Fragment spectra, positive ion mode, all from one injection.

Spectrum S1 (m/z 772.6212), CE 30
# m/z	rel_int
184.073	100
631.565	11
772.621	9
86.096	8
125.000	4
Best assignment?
Main product ions: 631.565 C41H75O4+, 184.073 C5H15NO4P+, 86.096 C5H12N+. Lipid: PC O-36:2 (C44H86NO7P, [M+H]+). Only the total of carbons and double bonds is known. Retention 6.3 min.

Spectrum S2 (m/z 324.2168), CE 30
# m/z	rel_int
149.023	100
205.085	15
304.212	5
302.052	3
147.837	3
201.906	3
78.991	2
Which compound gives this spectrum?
Composition C18H30NO4+; not identified further. Class: Benzene and substituted derivatives. Retention 6.3 min.

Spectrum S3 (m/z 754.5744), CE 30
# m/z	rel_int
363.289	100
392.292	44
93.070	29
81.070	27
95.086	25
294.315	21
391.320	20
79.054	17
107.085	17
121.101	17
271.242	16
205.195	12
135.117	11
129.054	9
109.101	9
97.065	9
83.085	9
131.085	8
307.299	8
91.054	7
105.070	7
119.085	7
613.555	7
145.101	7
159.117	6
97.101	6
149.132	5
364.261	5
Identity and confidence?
Main product ions: 392.292 C20H43NO4P+, 363.289 C23H39O3+, 93.070 C7H9+. Likely formula C43H80NO7P ([M+H]+, ion C43H81NO7P+). Retention 6.3 min.

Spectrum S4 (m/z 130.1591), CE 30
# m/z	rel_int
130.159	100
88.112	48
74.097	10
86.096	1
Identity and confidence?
Assigned ions: 88.112 C5H14N+, 74.097 C4H12N+. Composition C8H20N+; not identified further. Retention 6.4 min.

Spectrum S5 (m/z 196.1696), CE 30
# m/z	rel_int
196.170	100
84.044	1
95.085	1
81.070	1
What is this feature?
Fragment formulas: 95.085 C7H11+, 84.044 C4H6NO+, 81.070 C6H9+. Composition C12H22NO+; not identified further. Retention 6.4 min.

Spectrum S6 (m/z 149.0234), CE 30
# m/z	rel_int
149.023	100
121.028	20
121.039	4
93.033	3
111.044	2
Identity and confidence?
Assigned ions: 121.028 C7H5O2+, 93.033 C6H5O+. Composition C8H5O3+; not identified further. Retention 6.4 min.

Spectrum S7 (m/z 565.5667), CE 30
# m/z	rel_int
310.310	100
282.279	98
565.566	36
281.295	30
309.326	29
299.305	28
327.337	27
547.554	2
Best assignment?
Fragment formulas: 310.310 C20H40NO+, 282.279 C18H36NO+. Composition C36H73N2O2+; not identified further. Retention 6.4 min.

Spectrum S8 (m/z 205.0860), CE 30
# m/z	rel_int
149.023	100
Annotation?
Composition C12H13O3+; not identified further. Retention 6.4 min.

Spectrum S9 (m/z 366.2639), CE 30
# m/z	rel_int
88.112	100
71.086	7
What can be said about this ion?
Fragments: 88.112 C5H14N+, 71.086 C5H11+. Composition C21H36NO4+; not identified further. Retention 6.4 min.

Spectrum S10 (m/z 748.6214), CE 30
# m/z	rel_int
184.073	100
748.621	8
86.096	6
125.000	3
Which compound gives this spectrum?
Fragment formulas: 184.073 C5H15NO4P+, 86.096 C5H12N+. [M+H]+ of PC O-34:0, C42H86NO7P. Retention 6.4 min.

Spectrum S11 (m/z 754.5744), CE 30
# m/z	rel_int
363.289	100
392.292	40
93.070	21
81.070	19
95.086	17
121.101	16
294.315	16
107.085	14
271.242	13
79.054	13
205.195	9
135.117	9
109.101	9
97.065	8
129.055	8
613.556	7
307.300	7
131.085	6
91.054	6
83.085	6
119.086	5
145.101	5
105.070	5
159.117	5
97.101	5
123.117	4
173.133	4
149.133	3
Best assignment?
Main product ions: 392.292 C20H43NO4P+, 363.289 C23H39O3+, 121.101 C9H13+, 95.086 C7H11+, 93.070 C7H9+, 81.070 C6H9+. Likely formula C43H80NO7P ([M+H]+, ion C43H81NO7P+). Class: Glycerophospholipids. Retention 6.4 min.

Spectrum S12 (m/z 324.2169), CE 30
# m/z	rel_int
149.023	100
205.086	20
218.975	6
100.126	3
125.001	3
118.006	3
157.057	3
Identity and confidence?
Composition C18H30NO4+; not identified further. Class: Benzene and substituted derivatives. Retention 6.4 min.

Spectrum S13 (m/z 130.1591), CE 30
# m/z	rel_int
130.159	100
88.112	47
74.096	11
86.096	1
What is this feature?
Fragments: 88.112 C5H14N+, 74.096 C4H12N+. Composition C8H20N+; not identified further. Class: Organonitrogen compounds. Retention 6.4 min.

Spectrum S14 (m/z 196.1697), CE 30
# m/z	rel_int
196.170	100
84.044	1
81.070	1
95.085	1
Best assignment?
Fragments: 95.085 C7H11+, 84.044 C4H6NO+, 81.070 C6H9+. Composition C12H22NO+; not identified further. Retention 6.4 min.

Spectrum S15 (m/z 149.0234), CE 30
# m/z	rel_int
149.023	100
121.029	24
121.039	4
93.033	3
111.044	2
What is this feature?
Assigned ions: 121.029 C7H5O2+, 93.033 C6H5O+. Composition C8H5O3+; not identified further. Retention 6.4 min.

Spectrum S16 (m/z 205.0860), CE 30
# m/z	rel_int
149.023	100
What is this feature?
Composition C12H13O3+; not identified further. Retention 6.4 min.

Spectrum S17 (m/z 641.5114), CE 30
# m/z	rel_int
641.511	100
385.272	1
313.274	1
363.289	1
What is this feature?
Fragment formulas: 385.272 C23H38NaO3+, 363.289 C23H39O3+, 313.274 C19H37O3+. Likely formula C39H70O5 ([M+Na]+, ion C39H70NaO5+). Class: Glycerolipids. Retention 6.4 min.

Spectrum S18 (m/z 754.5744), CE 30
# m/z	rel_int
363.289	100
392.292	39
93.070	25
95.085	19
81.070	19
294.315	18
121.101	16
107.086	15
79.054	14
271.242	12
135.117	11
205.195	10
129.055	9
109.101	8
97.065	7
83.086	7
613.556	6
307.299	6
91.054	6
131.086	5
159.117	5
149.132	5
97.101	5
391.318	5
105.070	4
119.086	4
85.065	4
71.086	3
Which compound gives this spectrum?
Main product ions: 392.292 C20H43NO4P+, 363.289 C23H39O3+, 95.085 C7H11+, 93.070 C7H9+. Likely formula C43H80NO7P ([M+H]+, ion C43H81NO7P+). Class: Glycerophospholipids. Retention 6.4 min.

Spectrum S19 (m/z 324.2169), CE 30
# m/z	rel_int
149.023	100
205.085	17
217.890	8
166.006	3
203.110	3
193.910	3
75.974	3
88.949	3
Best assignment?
Composition C18H30NO4+; not identified further. Class: Benzene and substituted derivatives. Retention 6.4 min.

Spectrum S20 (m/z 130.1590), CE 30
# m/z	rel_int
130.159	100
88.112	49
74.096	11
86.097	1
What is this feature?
Peaks explained: 88.112 C5H14N+, 74.096 C4H12N+. Composition C8H20N+; not identified further. Class: Organonitrogen compounds. Retention 6.4 min.

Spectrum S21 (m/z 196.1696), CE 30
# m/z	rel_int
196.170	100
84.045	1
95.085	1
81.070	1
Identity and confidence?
Composition C12H22NO+; not identified further. Retention 6.4 min.

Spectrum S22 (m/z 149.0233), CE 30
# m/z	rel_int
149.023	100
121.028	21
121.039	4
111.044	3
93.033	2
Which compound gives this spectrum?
Peaks explained: 121.028 C7H5O2+, 93.033 C6H5O+. Composition C8H5O3+; not identified further. Retention 6.4 min.

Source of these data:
Organism or sample type: Homo sapiens
Mass spectrometer: Thermo Q Exactive HF hybrid Orbitrap
Mass range: lowmz
Treatment: fatty acid supplementation
Genotype: HADHA knockout
Material: iPSC-derived cardiomyocytes
Method: reversed phase C18, positive mode
Time: 6 days
Dataset: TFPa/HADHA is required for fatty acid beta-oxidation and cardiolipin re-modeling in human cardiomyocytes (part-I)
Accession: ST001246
